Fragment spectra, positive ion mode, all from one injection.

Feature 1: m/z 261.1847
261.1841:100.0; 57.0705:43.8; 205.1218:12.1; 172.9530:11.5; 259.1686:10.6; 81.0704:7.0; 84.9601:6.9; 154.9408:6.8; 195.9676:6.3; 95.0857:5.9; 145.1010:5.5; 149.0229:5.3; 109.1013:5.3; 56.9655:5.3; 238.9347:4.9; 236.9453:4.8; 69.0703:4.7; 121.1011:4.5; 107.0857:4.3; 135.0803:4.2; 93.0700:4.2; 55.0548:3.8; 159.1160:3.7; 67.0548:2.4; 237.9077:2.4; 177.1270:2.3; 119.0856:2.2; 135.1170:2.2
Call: Likely formula C17H24O2 ([M+H]+, ion C17H25O2+). Confidence 0.91. RT = 142 s.
Peak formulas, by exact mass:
- 261.1841: precursor
- 205.1218: C13H17O2+ loss of C4H8
- 177.1270: C12H17O+ loss of C5H8O
- 159.1160: C12H15+
- 145.1010: C11H13+
- 135.1170: C10H15+
- 135.0803: C9H11O+
- 121.1011: C9H13+
- 119.0856: C9H11+
- 109.1013: C8H13+
- 107.0857: C8H11+
- 95.0857: C7H11+
- 93.0700: C7H9+
- 81.0704: C6H9+
- 69.0703: C5H9+
- 67.0548: C5H7+
- 57.0705: C4H9+
- 55.0548: C4H7+

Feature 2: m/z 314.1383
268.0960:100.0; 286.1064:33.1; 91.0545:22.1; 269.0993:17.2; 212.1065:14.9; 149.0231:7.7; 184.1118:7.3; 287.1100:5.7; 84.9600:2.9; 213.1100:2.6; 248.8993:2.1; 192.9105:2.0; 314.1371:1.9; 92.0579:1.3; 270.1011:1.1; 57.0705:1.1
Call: Composition C18H20NO4+; not identified further. Confidence 1.00. RT = 144 s.
Peak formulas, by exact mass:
- 314.1371: precursor
- 286.1064: C16H16NO4+ loss of C2H4
- 268.0960: C16H14NO3+ loss of C2H6O
- 212.1065: C14H14NO+
- 184.1118: C13H14N+
- 149.0231: C8H5O3+
- 91.0545: C7H7+

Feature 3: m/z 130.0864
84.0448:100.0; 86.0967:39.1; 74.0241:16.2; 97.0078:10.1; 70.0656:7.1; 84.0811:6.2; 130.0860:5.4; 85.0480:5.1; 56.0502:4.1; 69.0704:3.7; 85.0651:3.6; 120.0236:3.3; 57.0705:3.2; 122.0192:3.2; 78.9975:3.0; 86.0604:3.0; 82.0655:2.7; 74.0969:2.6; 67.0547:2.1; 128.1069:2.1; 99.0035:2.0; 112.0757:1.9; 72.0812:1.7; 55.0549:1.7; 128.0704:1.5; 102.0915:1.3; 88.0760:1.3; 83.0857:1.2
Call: Composition C6H12NO2+; not identified further. Confidence 0.99. RT = 145 s.
Peak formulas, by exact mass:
- 130.0860: precursor
- 86.0967: C5H12N+ loss of CO2
- 84.0811: C5H10N+ loss of CH2O2
- 84.0448: C4H6NO+ loss of C2H6O
- 74.0241: C2H4NO2+ loss of C4H8
- 70.0656: C4H8N+ loss of C2H4O2
- 56.0502: C3H6N+ loss of C3H6O2

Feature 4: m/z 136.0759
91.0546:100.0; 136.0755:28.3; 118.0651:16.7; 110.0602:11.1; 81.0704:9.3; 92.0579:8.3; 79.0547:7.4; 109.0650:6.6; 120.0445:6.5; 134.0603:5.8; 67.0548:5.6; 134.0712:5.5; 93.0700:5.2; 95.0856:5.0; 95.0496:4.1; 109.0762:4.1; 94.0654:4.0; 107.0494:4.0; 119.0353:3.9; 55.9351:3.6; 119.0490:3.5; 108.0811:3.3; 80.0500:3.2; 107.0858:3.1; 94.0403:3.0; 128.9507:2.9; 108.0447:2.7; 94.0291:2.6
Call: Composition C8H10NO+; not identified further. Confidence 1.00. RT = 150 s.
Peak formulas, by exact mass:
- 136.0755: precursor
- 120.0445: C7H6NO+ loss of CH4
- 118.0651: C8H8N+ loss of H2O
- 110.0602: C6H8NO+ loss of C2H2
- 109.0650: C7H9O+ loss of HCN
- 107.0494: C7H7O+ loss of CH3N
- 95.0496: C6H7O+ loss of C2H3N
- 94.0654: C6H8N+ loss of C2H2O
- 93.0700: C7H9+ loss of HNCO
- 91.0546: C7H7+ loss of CH3NO
- 81.0704: C6H9+ loss of C2HNO
- 79.0547: C6H7+ loss of C2H3NO
- 67.0548: C5H7+ loss of C3H3NO

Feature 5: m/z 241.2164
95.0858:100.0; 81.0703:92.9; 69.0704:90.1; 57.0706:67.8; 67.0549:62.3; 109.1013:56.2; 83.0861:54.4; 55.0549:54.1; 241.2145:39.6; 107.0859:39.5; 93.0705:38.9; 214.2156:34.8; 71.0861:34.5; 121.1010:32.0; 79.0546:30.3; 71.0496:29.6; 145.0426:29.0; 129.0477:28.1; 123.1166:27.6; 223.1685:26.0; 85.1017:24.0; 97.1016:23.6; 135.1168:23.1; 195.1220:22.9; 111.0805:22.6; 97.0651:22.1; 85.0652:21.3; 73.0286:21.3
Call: Composition C15H29O2+; not identified further. Confidence 1.00. RT = 150 s.
Peak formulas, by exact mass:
- 241.2145: precursor
- 123.1166: C9H15+
- 121.1010: C9H13+
- 111.0805: C7H11O+
- 109.1013: C8H13+
- 107.0859: C8H11+
- 97.1016: C7H13+
- 97.0651: C6H9O+
- 95.0858: C7H11+
- 93.0705: C7H9+
- 85.1017: C6H13+
- 85.0652: C5H9O+
- 83.0861: C6H11+
- 81.0703: C6H9+
- 79.0546: C6H7+
- 73.0286: C3H5O2+
- 71.0861: C5H11+
- 71.0496: C4H7O+
- 69.0704: C5H9+
- 67.0549: C5H7+
- 57.0706: C4H9+
- 55.0549: C4H7+

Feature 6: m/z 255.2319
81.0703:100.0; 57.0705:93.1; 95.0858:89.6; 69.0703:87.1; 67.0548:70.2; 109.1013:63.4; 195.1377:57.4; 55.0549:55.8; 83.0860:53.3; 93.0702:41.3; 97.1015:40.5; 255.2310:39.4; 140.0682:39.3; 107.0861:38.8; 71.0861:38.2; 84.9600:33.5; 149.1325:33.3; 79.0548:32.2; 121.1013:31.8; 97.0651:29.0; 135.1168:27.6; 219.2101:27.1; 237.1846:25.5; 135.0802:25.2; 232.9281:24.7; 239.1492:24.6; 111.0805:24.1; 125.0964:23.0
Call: Composition C16H31O2+; not identified further. Confidence 1.00. RT = 151 s.
Peak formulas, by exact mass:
- 255.2310: precursor
- 219.2101: C16H27+ loss of 2 H2O
- 135.1168: C10H15+
- 125.0964: C8H13O+
- 121.1013: C9H13+
- 111.0805: C7H11O+
- 109.1013: C8H13+
- 107.0861: C8H11+
- 97.1015: C7H13+
- 97.0651: C6H9O+
- 95.0858: C7H11+
- 93.0702: C7H9+
- 83.0860: C6H11+
- 81.0703: C6H9+
- 79.0548: C6H7+
- 71.0861: C5H11+
- 69.0703: C5H9+
- 67.0548: C5H7+
- 57.0705: C4H9+
- 55.0549: C4H7+

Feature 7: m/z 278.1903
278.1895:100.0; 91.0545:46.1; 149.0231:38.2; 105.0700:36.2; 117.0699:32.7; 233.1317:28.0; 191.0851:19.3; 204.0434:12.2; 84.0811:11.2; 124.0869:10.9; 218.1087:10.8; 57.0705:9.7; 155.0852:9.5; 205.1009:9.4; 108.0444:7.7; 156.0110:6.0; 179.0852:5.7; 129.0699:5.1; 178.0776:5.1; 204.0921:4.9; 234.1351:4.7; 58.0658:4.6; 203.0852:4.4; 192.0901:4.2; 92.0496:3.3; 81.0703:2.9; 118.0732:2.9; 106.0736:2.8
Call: Composition C20H24N+; not identified further. Confidence 1.00. RT = 152 s.
Peak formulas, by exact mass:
- 278.1895: precursor
- 233.1317: C18H17+ loss of C2H7N
- 218.1087: C17H14+•
- 205.1009: C16H13+ loss of C4H11N
- 191.0851: C15H11+ loss of C5H13N
- 179.0852: C14H11+ loss of C6H13N
- 178.0776: C14H10+•
- 155.0852: C12H11+
- 129.0699: C10H9+
- 117.0699: C9H9+
- 105.0700: C8H9+
- 92.0496: C6H6N+
- 91.0545: C7H7+
- 84.0811: C5H10N+
- 81.0703: C6H9+
- 58.0658: C3H8N+
- 57.0705: C4H9+

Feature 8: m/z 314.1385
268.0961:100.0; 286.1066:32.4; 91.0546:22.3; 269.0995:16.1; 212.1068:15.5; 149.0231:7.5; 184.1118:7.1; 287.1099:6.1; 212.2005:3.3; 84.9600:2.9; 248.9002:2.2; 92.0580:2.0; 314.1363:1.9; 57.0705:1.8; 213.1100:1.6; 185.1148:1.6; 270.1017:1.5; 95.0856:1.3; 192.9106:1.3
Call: Coumarin 314, CCOC(=O)c1cc2cc3c4c(c2oc1=O)CCCN4CCC3 or a close isomer (C18H19NO4, [M+H]+). Confidence 0.95. RT = 154 s.
Peak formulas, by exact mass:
- 314.1363: precursor
- 286.1066: C16H16NO4+ loss of C2H4
- 268.0961: C16H14NO3+ loss of C2H6O
- 212.1068: C14H14NO+
- 184.1118: C13H14N+
- 149.0231: C8H5O3+
- 91.0546: C7H7+
Structure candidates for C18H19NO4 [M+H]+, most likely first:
- Coumarin 314, CCOC(=O)c1cc2cc3c4c(c2oc1=O)CCCN4CCC3, p=40%
- none of these, p=60%

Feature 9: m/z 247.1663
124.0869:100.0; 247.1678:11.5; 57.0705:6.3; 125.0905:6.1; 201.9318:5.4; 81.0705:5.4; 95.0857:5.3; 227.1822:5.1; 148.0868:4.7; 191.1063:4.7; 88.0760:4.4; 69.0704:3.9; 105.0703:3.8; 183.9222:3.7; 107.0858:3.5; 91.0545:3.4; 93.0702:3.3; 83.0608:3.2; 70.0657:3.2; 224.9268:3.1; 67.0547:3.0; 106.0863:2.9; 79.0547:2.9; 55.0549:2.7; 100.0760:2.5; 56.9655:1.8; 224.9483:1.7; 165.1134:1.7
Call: Composition C12H19N6+; not identified further. Confidence 0.92. RT = 156 s.
Peak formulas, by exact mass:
- 247.1678: precursor
- 148.0868: C8H10N3+ loss of C4H9N3
- 124.0869: C6H10N3+
- 95.0857: C7H11+
- 81.0705: C6H9+
- 57.0705: C4H9+

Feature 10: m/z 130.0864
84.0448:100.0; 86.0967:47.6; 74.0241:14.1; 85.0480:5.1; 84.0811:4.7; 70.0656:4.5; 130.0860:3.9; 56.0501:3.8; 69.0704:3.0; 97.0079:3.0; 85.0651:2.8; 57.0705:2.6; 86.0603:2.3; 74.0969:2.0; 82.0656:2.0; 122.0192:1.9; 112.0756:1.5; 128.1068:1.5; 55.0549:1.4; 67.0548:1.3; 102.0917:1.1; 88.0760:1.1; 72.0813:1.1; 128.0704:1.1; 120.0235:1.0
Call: Composition C6H12NO2+; not identified further. Confidence 0.99. RT = 156 s.
Peak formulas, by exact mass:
- 130.0860: precursor
- 86.0967: C5H12N+ loss of CO2
- 84.0811: C5H10N+ loss of CH2O2
- 84.0448: C4H6NO+ loss of C2H6O
- 74.0241: C2H4NO2+ loss of C4H8
- 70.0656: C4H8N+ loss of C2H4O2

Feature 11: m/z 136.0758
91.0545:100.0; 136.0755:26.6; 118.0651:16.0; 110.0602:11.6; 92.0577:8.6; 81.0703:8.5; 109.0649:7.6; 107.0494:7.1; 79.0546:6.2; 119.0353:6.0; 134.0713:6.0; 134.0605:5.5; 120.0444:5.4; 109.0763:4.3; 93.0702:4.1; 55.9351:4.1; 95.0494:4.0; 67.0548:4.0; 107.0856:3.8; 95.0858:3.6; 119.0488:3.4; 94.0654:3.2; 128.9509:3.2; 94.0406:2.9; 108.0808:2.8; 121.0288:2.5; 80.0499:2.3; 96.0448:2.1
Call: Composition C8H10NO+; not identified further. Confidence 1.00. RT = 161 s.
Peak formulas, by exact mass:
- 136.0755: precursor
- 120.0444: C7H6NO+ loss of CH4
- 118.0651: C8H8N+ loss of H2O
- 110.0602: C6H8NO+ loss of C2H2
- 109.0649: C7H9O+ loss of HCN
- 107.0494: C7H7O+ loss of CH3N
- 93.0702: C7H9+ loss of HNCO
- 91.0545: C7H7+ loss of CH3NO
- 81.0703: C6H9+ loss of C2HNO
- 79.0546: C6H7+ loss of C2H3NO

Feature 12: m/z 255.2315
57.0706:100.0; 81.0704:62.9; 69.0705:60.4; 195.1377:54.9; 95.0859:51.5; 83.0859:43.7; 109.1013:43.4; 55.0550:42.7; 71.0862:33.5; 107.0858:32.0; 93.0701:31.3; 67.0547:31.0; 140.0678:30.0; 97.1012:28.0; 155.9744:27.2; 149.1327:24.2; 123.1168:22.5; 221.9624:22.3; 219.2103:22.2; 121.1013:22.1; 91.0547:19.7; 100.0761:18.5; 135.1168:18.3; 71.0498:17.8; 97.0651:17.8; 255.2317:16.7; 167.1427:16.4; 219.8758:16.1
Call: Composition C16H31O2+; not identified further. Confidence 1.00. RT = 162 s.
Peak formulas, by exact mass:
- 255.2317: precursor
- 219.2103: C16H27+ loss of 2 H2O
- 167.1427: C11H19O+ loss of C5H12O
- 135.1168: C10H15+
- 123.1168: C9H15+
- 121.1013: C9H13+
- 109.1013: C8H13+
- 107.0858: C8H11+
- 97.1012: C7H13+
- 97.0651: C6H9O+
- 95.0859: C7H11+
- 93.0701: C7H9+
- 91.0547: C7H7+
- 83.0859: C6H11+
- 81.0704: C6H9+
- 71.0862: C5H11+
- 71.0498: C4H7O+
- 69.0705: C5H9+
- 67.0547: C5H7+
- 57.0706: C4H9+
- 55.0550: C4H7+

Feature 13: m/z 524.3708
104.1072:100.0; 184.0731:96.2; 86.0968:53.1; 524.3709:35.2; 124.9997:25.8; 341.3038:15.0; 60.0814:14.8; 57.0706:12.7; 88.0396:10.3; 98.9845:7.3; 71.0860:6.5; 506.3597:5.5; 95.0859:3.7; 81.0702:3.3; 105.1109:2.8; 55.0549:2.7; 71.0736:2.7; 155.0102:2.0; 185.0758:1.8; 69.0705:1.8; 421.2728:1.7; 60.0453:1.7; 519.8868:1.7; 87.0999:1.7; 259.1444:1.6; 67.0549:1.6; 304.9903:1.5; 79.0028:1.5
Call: Lipid: LPC 18:0 (C26H54NO7P, [M+H]+). RT = 167 s.
Peak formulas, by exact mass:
- 524.3709: precursor
- 506.3597: C26H53NO6P+ loss of H2O
- 341.3038: C21H41O3+
- 184.0731: C5H15NO4P+
- 124.9997: C2H6O4P+
- 104.1072: C5H14NO+
- 98.9845: H4O4P+
- 88.0396: C3H6NO2+
- 86.0968: C5H12N+
- 71.0860: C5H11+
- 60.0814: C3H10N+
- 57.0706: C4H9+

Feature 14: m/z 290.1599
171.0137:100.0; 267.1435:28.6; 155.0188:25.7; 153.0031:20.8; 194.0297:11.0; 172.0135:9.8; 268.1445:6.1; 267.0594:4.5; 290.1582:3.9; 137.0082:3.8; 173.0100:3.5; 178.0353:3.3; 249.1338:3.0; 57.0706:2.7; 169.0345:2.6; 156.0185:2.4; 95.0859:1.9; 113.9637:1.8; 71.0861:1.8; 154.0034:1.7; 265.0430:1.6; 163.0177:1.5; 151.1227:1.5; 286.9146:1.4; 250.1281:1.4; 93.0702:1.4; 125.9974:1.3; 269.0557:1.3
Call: Not annotated. RT = 170 s

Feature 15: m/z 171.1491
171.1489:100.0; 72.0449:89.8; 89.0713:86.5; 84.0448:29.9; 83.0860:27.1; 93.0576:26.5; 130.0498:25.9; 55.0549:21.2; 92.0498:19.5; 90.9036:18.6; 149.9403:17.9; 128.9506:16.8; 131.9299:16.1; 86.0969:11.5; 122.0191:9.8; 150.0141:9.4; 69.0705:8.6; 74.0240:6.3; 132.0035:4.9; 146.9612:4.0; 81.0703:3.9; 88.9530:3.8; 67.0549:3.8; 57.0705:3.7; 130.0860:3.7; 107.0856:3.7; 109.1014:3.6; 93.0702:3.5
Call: Likely formula C9H18N2O ([M+H]+, ion C9H19N2O+). Confidence 0.95. RT = 172 s.
Peak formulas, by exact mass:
- 171.1489: precursor
- 109.1014: C8H13+ loss of CH6N2O
- 107.0856: C8H11+ loss of CH8N2O
- 93.0576: C6H7N+•
- 92.0498: C6H6N+ loss of C3H13NO
- 89.0713: C3H9N2O+ loss of C6H10
- 86.0969: C5H12N+ loss of C4H7NO
- 84.0448: C4H6NO+ loss of C5H13N
- 83.0860: C6H11+ loss of C3H8N2O
- 81.0703: C6H9+ loss of C3H10N2O
- 72.0449: C3H6NO+ loss of C6H13N
- 69.0705: C5H9+
- 67.0549: C5H7+
- 57.0705: C4H9+
- 55.0549: C4H7+
Structure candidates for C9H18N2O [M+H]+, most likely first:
- 3-Cyclohexyl-1,1-dimethylurea, CN(C)C(=O)NC1CCCCC1, p=10%
- none of these, p=90%

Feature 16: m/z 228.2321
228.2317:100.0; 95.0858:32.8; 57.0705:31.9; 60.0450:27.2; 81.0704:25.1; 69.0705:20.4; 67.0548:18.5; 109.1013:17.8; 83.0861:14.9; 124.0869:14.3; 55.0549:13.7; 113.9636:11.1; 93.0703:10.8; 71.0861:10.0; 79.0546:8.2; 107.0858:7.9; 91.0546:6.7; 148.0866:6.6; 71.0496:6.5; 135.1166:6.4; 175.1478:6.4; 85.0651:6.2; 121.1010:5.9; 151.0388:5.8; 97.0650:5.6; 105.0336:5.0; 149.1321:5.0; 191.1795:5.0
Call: Composition C14H30NO+; not identified further. Confidence 0.93. RT = 172 s.
Peak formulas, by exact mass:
- 228.2317: precursor
- 121.1010: C9H13+
- 109.1013: C8H13+
- 107.0858: C8H11+
- 97.0650: C6H9O+
- 95.0858: C7H11+
- 93.0703: C7H9+
- 85.0651: C5H9O+
- 83.0861: C6H11+
- 81.0704: C6H9+
- 79.0546: C6H7+
- 71.0861: C5H11+
- 71.0496: C4H7O+
- 69.0705: C5H9+
- 67.0548: C5H7+
- 60.0450: C2H6NO+
- 57.0705: C4H9+
- 55.0549: C4H7+

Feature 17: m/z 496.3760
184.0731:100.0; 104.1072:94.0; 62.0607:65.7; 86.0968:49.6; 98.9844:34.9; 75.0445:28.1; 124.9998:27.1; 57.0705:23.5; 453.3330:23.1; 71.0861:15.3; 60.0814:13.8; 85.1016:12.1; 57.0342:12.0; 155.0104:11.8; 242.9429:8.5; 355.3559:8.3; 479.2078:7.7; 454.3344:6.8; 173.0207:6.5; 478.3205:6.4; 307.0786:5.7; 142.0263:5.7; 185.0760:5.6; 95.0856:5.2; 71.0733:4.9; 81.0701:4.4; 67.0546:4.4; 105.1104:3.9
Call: Composition C25H55NO6P+; not identified further. Confidence 1.00. RT = 176 s.
Peak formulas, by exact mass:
- 453.3330: C23H50O6P+ loss of C2H5N
- 355.3559: C23H47O2+
- 184.0731: C5H15NO4P+
- 173.0207: C3H10O6P+
- 155.0104: C3H8O5P+
- 142.0263: C2H9NO4P+
- 124.9998: C2H6O4P+
- 104.1072: C5H14NO+
- 98.9844: H4O4P+
- 95.0856: C7H11+
- 86.0968: C5H12N+
- 85.1016: C6H13+
- 81.0701: C6H9+
- 75.0445: C3H7O2+
- 71.0861: C5H11+
- 67.0546: C5H7+
- 62.0607: C2H8NO+
- 60.0814: C3H10N+
- 57.0705: C4H9+
- 57.0342: C3H5O+

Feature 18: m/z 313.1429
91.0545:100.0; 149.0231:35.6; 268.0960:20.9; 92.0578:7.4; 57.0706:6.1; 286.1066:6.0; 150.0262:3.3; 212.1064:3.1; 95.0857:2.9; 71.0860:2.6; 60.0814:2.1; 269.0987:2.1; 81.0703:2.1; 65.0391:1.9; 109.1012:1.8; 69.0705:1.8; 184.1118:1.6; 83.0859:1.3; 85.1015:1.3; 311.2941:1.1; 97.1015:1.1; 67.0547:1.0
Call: Benzyl butyl phthalate, CCCCOC(=O)c1ccccc1C(=O)OCc1ccccc1 or a close isomer (C19H20O4, [M+H]+). Likely class: Benzene and substituted derivatives. Confidence 0.93. RT = 185 s.
Peak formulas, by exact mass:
- 149.0231: C8H5O3+
- 91.0545: C7H7+
- 57.0706: C4H9+
Structure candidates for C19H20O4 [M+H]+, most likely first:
- Benzyl butyl phthalate, CCCCOC(=O)c1ccccc1C(=O)OCc1ccccc1, p=45%
- none of these, p=55%

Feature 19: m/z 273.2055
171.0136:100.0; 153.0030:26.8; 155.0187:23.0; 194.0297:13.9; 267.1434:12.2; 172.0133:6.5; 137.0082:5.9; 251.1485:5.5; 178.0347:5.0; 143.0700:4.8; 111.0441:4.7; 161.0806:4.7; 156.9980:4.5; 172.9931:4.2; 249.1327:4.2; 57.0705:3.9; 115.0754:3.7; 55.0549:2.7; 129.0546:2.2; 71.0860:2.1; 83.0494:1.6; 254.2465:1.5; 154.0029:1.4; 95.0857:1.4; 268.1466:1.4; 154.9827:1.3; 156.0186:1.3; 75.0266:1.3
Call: Unassigned. RT = 188 s

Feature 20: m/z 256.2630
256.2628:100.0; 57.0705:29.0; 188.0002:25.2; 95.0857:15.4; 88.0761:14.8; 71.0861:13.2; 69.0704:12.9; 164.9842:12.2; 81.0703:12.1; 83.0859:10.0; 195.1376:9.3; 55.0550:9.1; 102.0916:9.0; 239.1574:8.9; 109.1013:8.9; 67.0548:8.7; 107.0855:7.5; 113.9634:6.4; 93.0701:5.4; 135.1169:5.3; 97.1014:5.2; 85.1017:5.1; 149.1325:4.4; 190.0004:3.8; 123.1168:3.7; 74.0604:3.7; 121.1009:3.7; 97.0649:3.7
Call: Composition C16H34NO+; not identified further. Confidence 1.00. RT = 188 s.
Peak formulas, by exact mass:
- 256.2628: precursor
- 135.1169: C10H15+
- 123.1168: C9H15+
- 121.1009: C9H13+
- 109.1013: C8H13+
- 107.0855: C8H11+
- 102.0916: C5H12NO+
- 97.1014: C7H13+
- 97.0649: C6H9O+
- 95.0857: C7H11+
- 93.0701: C7H9+
- 88.0761: C4H10NO+
- 85.1017: C6H13+
- 83.0859: C6H11+
- 81.0703: C6H9+
- 74.0604: C3H8NO+
- 71.0861: C5H11+
- 69.0704: C5H9+
- 67.0548: C5H7+
- 57.0705: C4H9+
- 55.0550: C4H7+
Structure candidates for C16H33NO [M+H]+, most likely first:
- Palmitamide, CCCCCCCCCCCCCCCC(N)=O, p=16%
- none of these, p=84%

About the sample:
MS platform: Q Exactive Plus
Preparation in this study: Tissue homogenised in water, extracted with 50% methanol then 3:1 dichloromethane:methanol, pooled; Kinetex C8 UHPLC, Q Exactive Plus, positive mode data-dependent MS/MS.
Run type: pooled QC
Method: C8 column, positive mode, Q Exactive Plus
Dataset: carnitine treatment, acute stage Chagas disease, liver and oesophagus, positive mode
